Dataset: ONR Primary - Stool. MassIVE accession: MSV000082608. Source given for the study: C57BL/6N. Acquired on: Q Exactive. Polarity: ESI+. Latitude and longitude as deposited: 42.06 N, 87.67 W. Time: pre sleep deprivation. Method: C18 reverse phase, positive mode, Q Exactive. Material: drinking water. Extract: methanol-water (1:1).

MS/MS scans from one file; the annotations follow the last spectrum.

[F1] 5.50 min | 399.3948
51.0777 [5.2]
54.9839 [5.1]
100.1120 [64.2] [C6H14N+]
240.8153 [6.4]
277.2641 [6.9]
381.3841 [100.0] [C24H49N2O+ (H2O lost)]
399.3947 [36.8] [precursor]
[F2] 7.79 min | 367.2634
63.0957 [3.6]
109.9086 [3.4]
135.1167 [15.7] [C10H15+]
161.1330 [8.1] [C12H17+]
171.1161 [5.7] [C13H15+]
189.1271 [34.8] [C13H17O+]
311.2002 [100.0] [C21H27O2+ (C4H8 lost)]
312.2046 [7.6]
367.2626 [22.3] [precursor]
[F3] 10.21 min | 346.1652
57.0703 [5.3] [C4H9+]
71.0858 [10.3] [C5H11+]
165.0180 [3.3]
193.0131 [100.0] [C9H5O5+]
194.0167 [5.4]
305.1375 [27.8] [C17H21O5+ (C2H3N lost)]
[F4] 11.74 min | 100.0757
55.0548 [3.2]
56.0500 [5.2] [C3H6N+ (C2H4O lost)]
57.0452 [12.0]
57.0704 [3.3]
58.0656 [49.5] [C3H8N+ (C2H2O lost)]
59.0609 [47.8]
60.0448 [91.7] [C2H6NO+ (C3H4 lost)]
72.0447 [11.7] [C3H6NO+ (C2H4 lost)]
72.0810 [2.9]
82.0653 [20.1] [C5H8N+ (H2O lost)]
83.0241 [13.5]
84.0446 [4.2] [C4H6NO+ (CH4 lost)]
100.0757 [100.0] [precursor]

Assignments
F1 (399.3948): Ion formula C24H51N2O2+; adduct and structure open.
Candidates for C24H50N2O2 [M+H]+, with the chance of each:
  N-(6-aminohexyl)-12-hydroxyoctadecanamide, CCCCCCC(O)CCCCCCCCCCC(=O)NCCCCCCN, p=46%
  N'-hexyl-12-hydroxyoctadecanehydrazide, CCCCCCNNC(=O)CCCCCCCCCCC(O)CCCCCC, p=4%
  other, p=50%
F2 (367.2634): Best ion formula, uncertain: C25H35O2+. Confidence 0.79.
F3 (346.1652): Precursor ion composition C19H24NO5+; no structure assigned.
F4 (100.0757): Ion formula C5H10NO+; adduct and structure open.
